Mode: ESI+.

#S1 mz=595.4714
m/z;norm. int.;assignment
69.070;71;C5H9+
83.085;96;C6H11+
91.054;100;C7H7+
93.070;69;C7H9+
97.101;91;C7H13+
117.070;69;C9H9+
119.085;65;C9H11+
131.085;99;C10H11+
311.257;72;C19H35O3+
535.261;94;
Call: The ion is C39H63O4+. Class: Glycerolipids. Estimated probability 0.99. Elutes at 1481 s.

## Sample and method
Source given for the study: environmental samples
Mass spectrometer: Q Exactive
Preparation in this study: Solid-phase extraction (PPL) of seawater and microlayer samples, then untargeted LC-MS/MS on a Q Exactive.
Material: total organic matter
Setting: seaspray mesocosm
Extract: solid-phase extraction (PPL)
Title: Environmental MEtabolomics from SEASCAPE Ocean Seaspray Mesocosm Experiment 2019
